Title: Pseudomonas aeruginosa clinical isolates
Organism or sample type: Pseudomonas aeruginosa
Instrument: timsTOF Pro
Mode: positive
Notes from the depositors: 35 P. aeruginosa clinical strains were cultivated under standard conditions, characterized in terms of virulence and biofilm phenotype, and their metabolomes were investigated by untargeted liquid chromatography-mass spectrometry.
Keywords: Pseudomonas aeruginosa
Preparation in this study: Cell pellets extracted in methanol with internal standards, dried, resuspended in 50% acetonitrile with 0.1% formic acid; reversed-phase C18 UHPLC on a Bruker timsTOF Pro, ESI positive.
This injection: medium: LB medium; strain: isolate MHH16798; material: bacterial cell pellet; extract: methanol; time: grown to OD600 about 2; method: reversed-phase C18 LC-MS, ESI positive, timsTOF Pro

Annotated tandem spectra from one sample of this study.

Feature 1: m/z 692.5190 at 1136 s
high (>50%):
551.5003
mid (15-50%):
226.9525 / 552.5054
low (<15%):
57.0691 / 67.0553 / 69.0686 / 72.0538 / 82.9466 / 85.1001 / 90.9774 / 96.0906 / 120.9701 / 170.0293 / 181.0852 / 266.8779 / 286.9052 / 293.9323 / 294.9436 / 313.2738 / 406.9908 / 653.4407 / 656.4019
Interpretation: Lipid: PE 32:0 (C37H74NO8P, [M+H]+).
Fragment ions: m/z 313.2738 C19H37O3+; m/z 181.0852 C10H13O3+; m/z 57.0691 C4H9+

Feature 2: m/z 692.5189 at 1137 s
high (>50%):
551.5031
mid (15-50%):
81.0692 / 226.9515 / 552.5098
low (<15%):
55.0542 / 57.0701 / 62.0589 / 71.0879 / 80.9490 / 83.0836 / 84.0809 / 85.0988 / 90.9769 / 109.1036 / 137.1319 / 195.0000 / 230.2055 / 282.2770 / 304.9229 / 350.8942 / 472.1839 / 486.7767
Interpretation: Lipid: PE 32:0 (C37H74NO8P, [M+H]+).
Fragment ions: m/z 551.5031 C35H67O4+; m/z 137.1319 C10H17+; m/z 84.0809 C5H10N+; m/z 81.0692 C6H9+; m/z 57.0701 C4H9+; m/z 55.0542 C4H7+

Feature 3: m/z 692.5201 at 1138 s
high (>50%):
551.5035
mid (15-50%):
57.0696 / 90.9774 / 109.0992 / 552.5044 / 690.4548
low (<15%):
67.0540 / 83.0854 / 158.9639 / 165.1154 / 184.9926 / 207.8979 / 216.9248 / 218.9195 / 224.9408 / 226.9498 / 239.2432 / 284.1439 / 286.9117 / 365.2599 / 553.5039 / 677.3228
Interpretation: Level 3: PE 32:0 | C37H74NO8P | [M+H]+.
Fragment ions: m/z 551.5035 C35H67O4+; m/z 83.0854 C6H11+; m/z 67.0540 C5H7+; m/z 57.0696 C4H9+

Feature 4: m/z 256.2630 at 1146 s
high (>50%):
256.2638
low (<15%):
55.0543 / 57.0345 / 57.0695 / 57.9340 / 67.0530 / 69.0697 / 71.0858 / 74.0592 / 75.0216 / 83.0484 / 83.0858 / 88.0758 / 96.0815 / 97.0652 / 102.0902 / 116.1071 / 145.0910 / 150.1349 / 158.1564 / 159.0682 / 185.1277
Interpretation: C16H34NO+; most likely C16H33NO as [M+H]+. No structure assigned. Estimated probability 0.91.
Fragment ions: m/z 256.2638 C16H34NO+ precursor; m/z 116.1071 C6H14NO+; m/z 97.0652 C6H9O+; m/z 96.0815 C6H10N+; m/z 88.0758 C4H10NO+; m/z 83.0858 C6H11+; m/z 83.0484 C5H7O+; m/z 74.0592 C3H8NO+; m/z 71.0858 C5H11+; m/z 69.0697 C5H9+; m/z 57.0695 C4H9+; m/z 57.0345 C3H5O+; m/z 55.0543 C4H7+
Structure candidates for C16H33NO [M+H]+, most likely first: Palmitamide, CCCCCCCCCCCCCCCC(N)=O: 13%; something else: 87%

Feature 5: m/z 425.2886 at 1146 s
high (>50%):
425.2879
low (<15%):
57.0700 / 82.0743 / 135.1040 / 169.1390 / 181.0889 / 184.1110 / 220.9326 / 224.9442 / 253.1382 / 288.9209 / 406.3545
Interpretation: Unknown.

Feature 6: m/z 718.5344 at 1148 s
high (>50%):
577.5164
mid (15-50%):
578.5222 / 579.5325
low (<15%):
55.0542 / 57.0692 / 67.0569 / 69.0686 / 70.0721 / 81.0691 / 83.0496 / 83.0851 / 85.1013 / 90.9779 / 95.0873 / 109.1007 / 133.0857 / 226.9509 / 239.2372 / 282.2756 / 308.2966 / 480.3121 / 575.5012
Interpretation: [M+H]+ of PE 34:1, C39H76NO8P (rule-based lipid annotation).
Fragment ions: m/z 109.1007 C8H13+; m/z 83.0851 C6H11+; m/z 81.0691 C6H9+; m/z 57.0692 C4H9+; m/z 55.0542 C4H7+

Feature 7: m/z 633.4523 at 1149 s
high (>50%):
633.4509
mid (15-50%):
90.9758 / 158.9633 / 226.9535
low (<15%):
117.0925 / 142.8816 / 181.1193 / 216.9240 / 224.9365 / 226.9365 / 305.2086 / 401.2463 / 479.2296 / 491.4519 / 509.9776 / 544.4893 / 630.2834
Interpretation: No confident match or formula.

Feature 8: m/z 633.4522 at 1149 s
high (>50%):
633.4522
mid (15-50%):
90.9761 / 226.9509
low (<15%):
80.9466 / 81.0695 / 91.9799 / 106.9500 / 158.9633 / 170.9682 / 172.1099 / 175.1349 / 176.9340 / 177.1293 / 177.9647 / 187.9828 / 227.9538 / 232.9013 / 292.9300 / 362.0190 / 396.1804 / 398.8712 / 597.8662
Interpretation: Not annotated.

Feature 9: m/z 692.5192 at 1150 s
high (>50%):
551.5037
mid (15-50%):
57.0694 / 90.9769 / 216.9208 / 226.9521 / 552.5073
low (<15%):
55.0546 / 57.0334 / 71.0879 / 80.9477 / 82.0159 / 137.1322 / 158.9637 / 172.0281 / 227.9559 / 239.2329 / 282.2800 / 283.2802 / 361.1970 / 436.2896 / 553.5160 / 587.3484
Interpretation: phosphatidylethanolamine; PE 32:0; C37H74NO8P; [M+H]+.
Fragment ions: m/z 551.5037 C35H67O4+; m/z 282.2800 C18H36NO+; m/z 137.1322 C10H17+; m/z 57.0694 C4H9+; m/z 57.0334 C3H5O+; m/z 55.0546 C4H7+

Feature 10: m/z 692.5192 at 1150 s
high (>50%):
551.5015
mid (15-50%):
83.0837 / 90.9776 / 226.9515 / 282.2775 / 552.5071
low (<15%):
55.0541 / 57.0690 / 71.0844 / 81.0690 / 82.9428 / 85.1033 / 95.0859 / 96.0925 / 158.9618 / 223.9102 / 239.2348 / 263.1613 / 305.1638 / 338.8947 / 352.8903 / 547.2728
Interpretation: Level 3: PE 32:0 | C37H74NO8P | [M+H]+. Only the total of carbons and double bonds is known.
Fragment ions: m/z 551.5015 C35H67O4+; m/z 95.0859 C7H11+; m/z 81.0690 C6H9+; m/z 57.0690 C4H9+; m/z 55.0541 C4H7+

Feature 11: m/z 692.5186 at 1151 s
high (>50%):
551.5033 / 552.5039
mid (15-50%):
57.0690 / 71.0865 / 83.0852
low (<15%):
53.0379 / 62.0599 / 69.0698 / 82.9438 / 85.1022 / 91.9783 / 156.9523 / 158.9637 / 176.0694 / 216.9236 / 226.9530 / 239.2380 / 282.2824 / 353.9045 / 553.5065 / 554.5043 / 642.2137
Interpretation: Level 3: PE 32:0 | C37H74NO8P | [M+H]+.
Fragment ions: m/z 551.5033 C35H67O4+; m/z 156.9523 CH2O7P+; m/z 83.0852 C6H11+; m/z 71.0865 C5H11+; m/z 69.0698 C5H9+; m/z 62.0599 C2H8NO+; m/z 57.0690 C4H9+; m/z 53.0379 C4H5+

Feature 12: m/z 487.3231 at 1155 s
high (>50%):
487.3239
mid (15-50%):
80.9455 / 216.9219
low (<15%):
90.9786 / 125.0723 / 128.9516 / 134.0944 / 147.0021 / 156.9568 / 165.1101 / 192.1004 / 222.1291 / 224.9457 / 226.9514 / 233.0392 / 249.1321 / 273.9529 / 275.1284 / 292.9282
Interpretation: Unknown.
